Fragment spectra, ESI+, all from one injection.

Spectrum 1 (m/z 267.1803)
intense, > 30 % at m/z 89.0597 [C4H9O2+], 151.0964 [C6H15O4+].
moderate, 10–30 % at m/z 133.0860 [C6H13O3+], 103.0753 [C5H11O2+].
faint, ≤ 10 % at m/z 209.1384 [C9H21O5+], 117.0910 [C6H13O2+], 147.1011 [C7H15O3+], 107.0703 [C4H11O3+], 267.1807 [precursor], 220.9066, 87.0435.
Call: Ion C12H27O6+, likely [M+H]+ of C12H26O6; structure open. Likely class: Organooxygen compounds. It comes off at 218 s.
Structure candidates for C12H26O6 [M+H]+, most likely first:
- CC(CO)OCC(C)OCCOCCOCCO (in silico): 8%
- CC(CO)OC(C)COCCOCCOCCO (in silico): 4%
- CC(O)COC(C)COCCOCCOCCO (in silico): 3%
- other: 85%

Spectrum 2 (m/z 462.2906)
intense, > 30 % at m/z 89.0598 [C4H9O2+], 133.0859 [C6H13O3+].
moderate, 10–30 % at m/z 445.2641 [C19H41O11+], 87.0440 [C4H7O2+], 101.0596 [C5H9O2+], 177.1120 [C8H17O4+], 145.0858 [C7H13O3+], 239.1481 [C10H23O6+].
faint, ≤ 10 % at m/z 131.0701 [C6H11O3+], 195.1220 [C8H19O5+], 124.0940.
Call: Ion C19H44NO11+, likely [M+NH4]+ of C19H40O11; structure open. Likely class: Glycerolipids. It comes off at 219 s.
Structure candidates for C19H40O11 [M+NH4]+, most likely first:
- OCCOCCOCCOCCOCC(O)COCCOCCOCCOCCO (in silico): 6%
- OCCOCCOCCOCCOCCOCC(O)COCCOCCOCCO (in silico): 5%
- other: 89%

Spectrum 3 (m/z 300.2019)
intense, > 30 % at m/z 89.0597 [C4H9O2+], 87.0441 [C4H7O2+], 131.0702 [C6H11O3+], 133.0859 [C6H13O3+], 175.0964, 269.1597 [C11H25O7+].
moderate, 10–30 % at m/z 177.1123, 103.0754 [C5H11O2+], 251.1493 [C11H23O6+], 165.1127 [C7H17O4+].
faint, ≤ 10 % at m/z 163.0964 [C7H15O4+], 283.1747 [C12H27O7+], 193.1073, 107.0701, 147.1012, 269.1893, 219.1239.
Call: Ion C12H30NO7+, likely [M+NH4]+ of C12H26O7; structure open. Likely class: Organooxygen compounds. It comes off at 220 s.
Structure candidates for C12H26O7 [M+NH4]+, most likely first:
- COC(COCCOCCOCCOCCO)OC: 27%
- other: 73%

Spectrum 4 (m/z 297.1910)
intense, > 30 % at m/z 103.0753 [C5H11O2+], 89.0598 [C4H9O2+], 133.0859 [C6H13O3+].
moderate, 10–30 % at m/z 232.9283, 147.1016 [C7H15O3+], 250.9386.
faint, ≤ 10 % at m/z 177.1119 [C8H17O4+], 103.0391 [C4H7O3+], 84.9599, 204.9328, 280.1480, 297.1881 [precursor], 87.0442, 214.9175, 104.0423, 176.9383, 222.9439, 131.0701.
Call: Ion C13H29O7+, likely [M+H]+ of C13H28O7; structure open. It comes off at 221 s.
Structure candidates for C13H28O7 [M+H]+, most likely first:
- hexaethylene glycol monomethyl ether, COCCOCCOCCOCCOCCOCCO: 46%
- other: 54%

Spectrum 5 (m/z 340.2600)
intense, > 30 % at m/z 322.2488 [C18H32N3O2+], 340.2594 [precursor], 209.1648 [C12H21N2O+].
moderate, 10–30 % at m/z 129.0546 [C6H9O3+], 114.0913 [C6H12NO+], 227.1753 [C12H23N2O2+], 96.0807 [C6H10N+].
faint, ≤ 10 % at m/z 113.1072 [C6H13N2+], 226.1913 [C12H24N3O+], 85.0284, 217.1070.
Call: Ion formula C18H34N3O3+; adduct and structure open. Likely class: Lactams. It comes off at 226 s.

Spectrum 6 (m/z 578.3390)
intense, > 30 % at m/z 89.0597 [C4H9O2+], 133.0859 [C6H13O3+], 111.0440 [C6H7O2+], 87.0441 [C4H7O2+], 561.3126 [C24H49O14+].
moderate, 10–30 % at m/z 155.0702 [C8H11O3+], 199.0962 [C10H15O4+], 177.1121 [C8H17O4+], 99.0440 [C5H7O2+], 95.0492 [C6H7O+], 113.0595 [C6H9O2+], 239.1489 [C10H23O6+], 243.1230 [C12H19O5+], 83.0494 [C5H7O+].
faint, ≤ 10 % at m/z 195.1229 [C8H19O5+], 81.0337 [C5H5O+], 137.0600 [C8H9O2+], 287.1487 [C14H23O6+].
Call: Ion C24H52NO14+, likely [M+NH4]+ of C24H48O14; structure open. It comes off at 227 s.

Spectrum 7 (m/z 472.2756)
intense, > 30 % at m/z 89.0598 [C4H9O2+], 455.2483 [C20H39O11+], 133.0858 [C6H13O3+], 87.0441 [C4H7O2+], 111.0441 [C6H7O2+], 99.0440 [C5H7O2+].
moderate, 10–30 % at m/z 155.0702 [C8H11O3+], 125.0602 [C7H9O2+], 177.1123 [C8H17O4+].
faint, ≤ 10 % at m/z 305.1584, 195.1230 [C8H19O5+], 129.0545 [C6H9O3+], 131.0705 [C6H11O3+], 173.0808 [C8H13O4+], 137.0597 [C8H9O2+], 107.0701 [C4H11O3+], 175.0962 [C8H15O4+], 83.0491 [C5H7O+].
Call: Ion C20H42NO11+, likely [M+NH4]+ of C20H38O11; structure open. It comes off at 230 s.
Structure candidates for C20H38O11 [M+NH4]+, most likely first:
- OCCOCCOCCOCCOC1COC2C(OCCOCCOCCO)COC12 (in silico): 12%
- OCCOCCOCCOCCOC=COC=COCCOCCOCCOCCO (in silico): 3%
- other: 85%

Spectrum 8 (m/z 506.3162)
intense, > 30 % at m/z 89.0597 [C4H9O2+], 133.0858 [C6H13O3+].
moderate, 10–30 % at m/z 87.0442 [C4H7O2+], 177.1120 [C8H17O4+], 489.2910 [C21H45O12+], 101.0597 [C5H9O2+], 145.0858 [C7H13O3+], 115.0562, 159.0828.
faint, ≤ 10 % at m/z 239.1487 [C10H23O6+], 131.0698 [C6H11O3+], 251.1487 [C11H23O6+], 464.9856.
Call: Ion C21H48NO12+, likely [M+NH4]+ of C21H44O12; structure open. It comes off at 232 s.
Structure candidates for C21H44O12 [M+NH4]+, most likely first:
- OCCOCCOCCOCCOCCOCC(O)COCCOCCOCCOCCO (in silico): 6%
- OCCOCCOCCOCCOCCOCCOCC(O)COCCOCCOCCO (in silico): 6%
- other: 88%

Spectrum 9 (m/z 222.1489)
intense, > 30 % at m/z 222.1487 [precursor], 163.0753 [C10H11O2+].
moderate, 10–30 % at m/z 178.1221 [C11H16NO+].
faint, ≤ 10 % at m/z 119.0490 [C8H7O+], 163.0386, 91.0542 [C7H7+], 135.0438, 204.1376.
Call: Ion formula C13H20NO2+; adduct and structure open. It comes off at 235 s.

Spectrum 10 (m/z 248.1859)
intense, > 30 % at m/z 248.1858 [precursor], 188.1281 [C9H18NO3+].
moderate, 10–30 % at m/z 103.0389 [C4H7O3+].
faint, ≤ 10 % at m/z 146.1539 [C8H20NO+], 142.1592 [C9H20N+], 100.1122 [C6H14N+], 86.0965 [C5H12N+], 230.1743 [C12H24NO3+], 85.0284 [C4H5O2+], 171.1209, 128.1438, 202.1799, 159.0184, 142.1779, 99.0443.
Call: Ion C12H26NO4+, likely [M+H]+ of C12H25NO4; structure open. Likely class: Fatty Acyls. It comes off at 235 s.

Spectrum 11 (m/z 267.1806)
intense, > 30 % at m/z 117.0911 [C6H13O2+], 89.0598 [C4H9O2+], 133.0863 [C6H13O3+].
moderate, 10–30 % at m/z 267.1811 [precursor].
faint, ≤ 10 % at m/z 209.0769, 209.9772, 123.0806 [C8H11O+], 177.1126 [C8H17O4+], 95.0860 [C7H11+], 138.8526.
Call: Ion formula C12H27O6+; adduct and structure open. It comes off at 238 s.

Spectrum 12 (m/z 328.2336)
intense, > 30 % at m/z 89.0598 [C4H9O2+], 133.0859 [C6H13O3+], 311.2066 [C14H31O7+].
moderate, 10–30 % at m/z 195.1228 [C8H19O5+], 103.0754 [C5H11O2+], 147.1015 [C7H15O3+], 177.1122 [C8H17O4+].
faint, ≤ 10 % at m/z 253.1655 [C11H25O6+], 87.0442 [C4H7O2+], 151.0967 [C6H15O4+], 191.1278, 107.0700 [C4H11O3+], 209.1384, 117.0910, 161.1174, 163.0966.
Call: Ion C14H34NO7+, likely [M+NH4]+ of C14H30O7; structure open. Likely class: Organooxygen compounds. It comes off at 239 s.
Structure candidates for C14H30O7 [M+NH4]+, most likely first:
- OCCCOCCOCCOCCOCCOCCCO: 10%
- OCCCOCCCOCCOCCOCCOCCO (in silico): 5%
- CC(O)COC(C)COCCOCCOCCOCCO (in silico): 4%
- other: 81%

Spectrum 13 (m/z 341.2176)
intense, > 30 % at m/z 103.0754 [C5H11O2+], 89.0598 [C4H9O2+], 133.0859 [C6H13O3+].
moderate, 10–30 % at m/z 147.1016 [C7H15O3+].
faint, ≤ 10 % at m/z 177.1122 [C8H17O4+], 87.0442, 235.1526.
Call: Ion formula C15H33O8+; adduct and structure open. Likely class: Organooxygen compounds. It comes off at 240 s.

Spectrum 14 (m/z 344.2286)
intense, > 30 % at m/z 87.0442 [C4H7O2+], 89.0598 [C4H9O2+], 133.0859 [C6H13O3+], 131.0704 [C6H11O3+].
moderate, 10–30 % at m/z 175.0966 [C8H15O4+], 313.1852 [C13H29O8+], 295.1752 [C13H27O7+], 103.0754 [C5H11O2+].
faint, ≤ 10 % at m/z 177.1121 [C8H17O4+], 207.1231, 209.1382 [C9H21O5+], 107.0705 [C4H11O3+], 219.1229, 221.1383, 121.0861 [C5H13O3+], 119.0705 [C5H11O3+], 147.1008, 163.0962.
Call: Ion C14H34NO8+, likely [M+NH4]+ of C14H30O8; structure open. Likely class: Organooxygen compounds. It comes off at 240 s.
Structure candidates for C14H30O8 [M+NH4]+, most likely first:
- heptaethylene glycol, OCCOCCOCCOCCOCCOCCOCCO: 18%
- COC(COCCOCCOCCOCCOCCO)OC (in silico): 10%
- other: 72%

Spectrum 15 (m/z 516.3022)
intense, > 30 % at m/z 89.0598 [C4H9O2+], 133.0860 [C6H13O3+], 499.2747 [C22H43O12+], 87.0443 [C4H7O2+], 155.0700 [C8H11O3+], 99.0442 [C5H7O2+], 111.0443 [C6H7O2+].
moderate, 10–30 % at m/z 177.1120 [C8H17O4+], 131.0701 [C6H11O3+], 261.1324 [C12H21O6+], 125.0598 [C7H9O2+], 175.0967 [C8H15O4+].
faint, ≤ 10 % at m/z 173.0813 [C8H13O4+], 83.0493 [C5H7O+], 129.0548 [C6H9O3+], 305.1603, 243.1226 [C12H19O5+], 441.2852.
Call: Tentative composition C22H46NO12+. It comes off at 243 s.
Structure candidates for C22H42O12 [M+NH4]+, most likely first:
- OCCOCCOCCOCCOC1COC2C(OCCOCCOCCOCCO)COC12: 28%
- O=C(CCCCC(=O)OCCOCCOCCOCCO)OCCOCCOCCOCCO: 6%
- OCCOCCOCCOCCOCCOC1COC2C(OCCOCCOCCO)COC12 (in silico): 3%
- other: 63%

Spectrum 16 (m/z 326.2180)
intense, > 30 % at m/z 89.0598 [C4H9O2+], 133.0859 [C6H13O3+], 326.2175 [precursor].
moderate, 10–30 % at m/z 87.0442 [C4H7O2+], 177.1124 [C8H17O4+].
faint, ≤ 10 % at m/z 131.0697 [C6H11O3+], 309.1891, 221.1385 [C10H21O5+], 88.0476.
Call: Ion C14H32NO7+, likely [M+NH4]+ of C14H28O7; structure open. It comes off at 243 s.
Structure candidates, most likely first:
- 21-Crown-7, C1COCCOCCOCCOCCOCCOCCO1 as [M+NH4]+: 45%
- C=COCCOCCOCCOCCOCCOCCO as [M+NH4]+: 12%
- 2-methyl-1,3,6,9,12,15,18-heptaoxacycloicosane, CC1OCCOCCOCCOCCOCCOCCO1 as [M+NH4]+: 7%
- NCCOCCOCCOCCOCCOCCOCCO as [M+H]+: 3%
- other: 33%

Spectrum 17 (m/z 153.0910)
intense, > 30 % at m/z 125.0961 [C8H13O+], 107.0856 [C8H11+], 153.0910 [precursor], 79.0544 [C6H7+], 135.0804 [C9H11O+].
moderate, 10–30 % at m/z 93.0700 [C7H9+], 111.0804 [C7H11O+], 81.0701 [C6H9+], 97.1012 [C7H13+].
faint, ≤ 10 % at m/z 89.0020, 117.0698 [C9H9+], 109.0648 [C7H9O+], 80.0577, 91.0544 [C7H7+], 98.0073, 88.0232, 130.0169, 111.9686.
Call: Ion formula C9H13O2+; adduct and structure open. Possibly formed in the source. It comes off at 247 s.

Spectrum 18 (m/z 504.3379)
intense, > 30 % at m/z 89.0598 [C4H9O2+], 133.0859 [C6H13O3+], 459.2806 [C20H43O11+].
moderate, 10–30 % at m/z 177.1120 [C8H17O4+], 504.3368 [precursor], 87.0443 [C4H7O2+].
faint, ≤ 10 % at m/z 221.1380 [C10H21O5+], 283.1755 [C12H27O7+], 232.0925, 131.0697, 415.2558, 265.1665, 175.0953, 91.9026, 223.1741, 275.7079.
Call: Ion C22H50NO11+, likely [M+NH4]+ of C22H46O11; structure open. Likely class: Organooxygen compounds. It comes off at 247 s.
Structure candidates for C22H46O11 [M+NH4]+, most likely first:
- CCOCCOCCOCCOCCOCCOCCOCCOCCOCCOCCO: 58%
- OCCOCCOCCOCCOCCCCOCCOCCOCCOCCOCCO: 3%
- other: 39%

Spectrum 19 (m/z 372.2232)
intense, > 30 % at m/z 87.0441 [C4H7O2+], 89.0597 [C4H9O2+], 131.0702 [C6H11O3+], 133.0859 [C6H13O3+].
moderate, 10–30 % at m/z 103.0754 [C5H11O2+], 175.0964 [C8H15O4+], 219.1227, 307.1750 [C14H27O7+].
faint, ≤ 10 % at m/z 103.0388 [C4H7O3+], 177.1121 [C8H17O4+], 147.1017 [C7H15O3+], 313.1853 [C13H29O8+], 117.0546 [C5H9O3+], 295.1747 [C13H27O7+], 99.0441, 107.0703, 113.0594, 355.1962.
Call: Ion C15H34NO9+, likely [M+NH4]+ of C15H30O9; structure open. It comes off at 248 s.
Structure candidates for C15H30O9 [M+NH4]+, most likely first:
- O=C(O)CCOCCOCCOCCOCCOCCOCCO: 12%
- CC(=O)OCCOCCOCCOCCOCCOCCOCO (in silico): 5%
- CC(=O)OCOCCOCCOCCOCCOCCOCCO (in silico): 4%
- other: 79%

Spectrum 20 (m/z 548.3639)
intense, > 30 % at m/z 89.0598 [C4H9O2+], 133.0859 [C6H13O3+].
moderate, 10–30 % at m/z 177.1122 [C8H17O4+], 503.3062 [C22H47O12+], 548.3638 [precursor].
faint, ≤ 10 % at m/z 87.0442 [C4H7O2+], 221.1386 [C10H21O5+], 131.0700 [C6H11O3+], 283.1747 [C12H27O7+], 175.0966, 107.0702, 327.2022, 459.2795, 239.1491.
Call: Ion C24H54NO12+, likely [M+NH4]+ of C24H50O12; structure open. Likely class: Organooxygen compounds. It comes off at 257 s.
Structure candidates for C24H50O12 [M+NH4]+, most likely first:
- CCOCCOCCOCCOCCOCCOCCOCCOCCOCCOCCOCCO (in silico): 13%
- other: 87%

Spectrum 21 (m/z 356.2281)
intense, > 30 % at m/z 87.0441 [C4H7O2+], 89.0598 [C4H9O2+], 356.2280 [precursor], 133.0859 [C6H13O3+], 131.0703 [C6H11O3+].
moderate, 10–30 % at m/z 175.0965 [C8H15O4+], 177.1122 [C8H17O4+], 103.0753 [C5H11O2+].
faint, ≤ 10 % at m/z 339.2018 [C15H31O8+], 163.0965 [C7H15O4+], 219.1225, 253.1652 [C11H25O6+], 147.1018, 107.0704.
Call: Ion C15H34NO8+, likely [M+NH4]+ of C15H30O8; structure open. It comes off at 259 s.
Structure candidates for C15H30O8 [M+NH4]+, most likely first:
- COCCOCCOCCOCCOCCOCCC(=O)OC: 40%
- COCCOCCOCCOCCOCCOCCOCC=O: 4%
- other: 56%

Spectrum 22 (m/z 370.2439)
intense, > 30 % at m/z 89.0598 [C4H9O2+], 133.0859 [C6H13O3+], 370.2435 [precursor].
moderate, 10–30 % at m/z 177.1122 [C8H17O4+], 87.0441 [C4H7O2+].
faint, ≤ 10 % at m/z 353.2166 [C16H33O8+], 131.0701, 107.0702, 175.0964, 221.1383.
Call: Ion C16H36NO8+, likely [M+NH4]+ of C16H32O8; structure open. It comes off at 260 s.
Structure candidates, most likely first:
- 1,4,7,10,13,16,19,22-octaoxacyclotetracosane, C1COCCOCCOCCOCCOCCOCCOCCO1 as [M+NH4]+: 35%
- NCCOCCOCCOCCOCCOCCOCCOCCO as [M+H]+: 4%
- other: 61%

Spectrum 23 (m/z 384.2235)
intense, > 30 % at m/z 103.0390 [C4H7O3+], 89.0597 [C4H9O2+], 133.0859 [C6H13O3+], 87.0441 [C4H7O2+], 384.2230 [precursor].
moderate, 10–30 % at m/z 131.0703 [C6H11O3+], 147.0652 [C6H11O4+], 177.1121 [C8H17O4+].
faint, ≤ 10 % at m/z 175.0971 [C8H15O4+], 367.1965 [C16H31O9+], 191.0911 [C8H15O5+], 339.2004 [C15H31O8+], 163.0965 [C7H15O4+], 235.1183 [C10H19O6+], 207.1225 [C9H19O5+], 103.0754, 140.0685, 121.0856.
Call: Ion C16H34NO9+, likely [M+NH4]+ of C16H30O9; structure open. It comes off at 265 s.
Structure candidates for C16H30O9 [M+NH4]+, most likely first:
- O=C1COCCOCCOCCOCCOCCOCCOCCO1 (in silico): 19%
- other: 81%

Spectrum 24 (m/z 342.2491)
intense, > 30 % at m/z 89.0597 [C4H9O2+], 133.0858 [C6H13O3+], 131.0702 [C6H11O3+], 325.2222 [C15H33O7+], 103.0753 [C5H11O2+], 117.0910 [C6H13O2+], 147.1016 [C7H15O3+], 103.0389 [C4H7O3+].
moderate, 10–30 % at m/z 151.0965 [C6H15O4+], 209.1384 [C9H21O5+], 191.1278, 325.1853, 101.0597 [C5H9O2+], 175.1326 [C9H19O3+].
faint, ≤ 10 % at m/z 267.1796 [C12H27O6+], 161.1174 [C8H17O3+], 87.0443 [C4H7O2+], 205.1428.
Call: Ion C15H36NO7+, likely [M+NH4]+ of C15H32O7; structure open. Likely class: Organooxygen compounds. It comes off at 271 s.
Structure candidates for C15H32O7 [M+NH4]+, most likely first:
- OCCCOCCCOCCCOCCOCCOCCO (in silico): 6%
- CC(O)COC(C)COC(C)COCCOCCOCCO (in silico): 4%
- CC(CO)OCC(C)OCC(C)OCCOCCOCCO (in silico): 4%
- other: 86%

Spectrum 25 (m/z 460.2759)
intense, > 30 % at m/z 89.0598 [C4H9O2+], 133.0859 [C6H13O3+].
moderate, 10–30 % at m/z 177.1122 [C8H17O4+], 415.2532 [C18H39O10+].
faint, ≤ 10 % at m/z 443.2477 [C19H39O11+], 205.1072 [C9H17O5+], 87.0441 [C4H7O2+], 117.0547 [C5H9O3+], 107.0705, 221.1387, 131.0700, 283.1757, 327.2022, 103.0754, 161.0806, 249.1327.
Call: Ion C19H42NO11+, likely [M+NH4]+ of C19H38O11; structure open. Likely class: Carboxylic acids and derivatives. It comes off at 272 s.
Structure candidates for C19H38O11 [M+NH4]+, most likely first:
- O=COCCOCCOCCOCCOCCOCCOCCOCCOCCO (in silico): 18%
- O=C(O)CCOCCOCCOCCOCCOCCOCCOCCOCCO: 12%
- other: 70%

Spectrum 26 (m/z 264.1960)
intense, > 30 % at m/z 264.1958 [precursor].
moderate, 10–30 % at m/z 135.0438 [C8H7O2+], 115.0751 [C6H11O2+].
faint, ≤ 10 % at m/z 91.0542 [C7H7+], 149.0595 [C9H9O2+], 205.1222 [C13H17O2+], 105.0699 [C8H9+], 201.1113, 93.0700 [C7H9+], 113.0598 [C6H9O2+], 147.1393.
Call: Ion formula C16H26NO2+; adduct and structure open. It comes off at 274 s.

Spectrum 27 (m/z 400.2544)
intense, > 30 % at m/z 87.0441 [C4H7O2+], 89.0597 [C4H9O2+], 133.0858 [C6H13O3+], 400.2541 [precursor], 131.0703 [C6H11O3+].
moderate, 10–30 % at m/z 175.0965 [C8H15O4+], 177.1120 [C8H17O4+].
faint, ≤ 10 % at m/z 103.0754 [C5H11O2+], 383.2279 [C17H35O9+], 219.1226 [C10H19O5+], 147.1017 [C7H15O3+], 107.0704, 207.1229, 221.1386, 113.0597, 297.1905.
Call: Ion C17H38NO9+, likely [M+NH4]+ of C17H34O9; structure open. It comes off at 275 s.
Structure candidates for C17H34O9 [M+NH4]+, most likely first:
- COCCOCCOCCOCCOCCOCCOCCC(=O)OC: 30%
- other: 70%

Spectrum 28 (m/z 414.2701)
intense, > 30 % at m/z 89.0598 [C4H9O2+], 133.0859 [C6H13O3+], 414.2698 [precursor].
moderate, 10–30 % at m/z 87.0441 [C4H7O2+], 177.1118 [C8H17O4+].
faint, ≤ 10 % at m/z 131.0700 [C6H11O3+], 397.2449, 175.0963, 283.1744, 221.1391, 107.0702.
Call: Ion formula C18H40NO9+; adduct and structure open. Likely class: Organooxygen compounds. It comes off at 275 s.
Structure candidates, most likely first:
- C=COCCOCCOCCOCCOCCOCCOCCOCCO as [M+NH4]+: 45%
- NCCOCCOCCOCCOCCOCCOCCOCCOCCO as [M+H]+: 21%
- CCCC(=O)OCCOCCOCCOCCOCCOCCOCCO as [M+NH4]+: 4%
- other: 30%

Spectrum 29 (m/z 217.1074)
intense, > 30 % at m/z 155.0702 [C8H11O3+], 173.0808 [C8H13O4+], 217.1068 [precursor], 111.0440 [C6H7O2+].
moderate, 10–30 % at m/z 129.0545 [C6H9O3+], 83.0493 [C5H7O+], 89.0598 [C4H9O2+], 101.0597 [C5H9O2+], 199.0962 [C10H15O4+].
faint, ≤ 10 % at m/z 80.9478, 127.0753, 85.0646, 89.0234, 83.0858.
Call: Ion formula C10H17O5+; adduct and structure open. It comes off at 280 s.

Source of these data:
Acquired on: Q Exactive
Method: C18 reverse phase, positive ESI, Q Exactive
Run type: blank
Data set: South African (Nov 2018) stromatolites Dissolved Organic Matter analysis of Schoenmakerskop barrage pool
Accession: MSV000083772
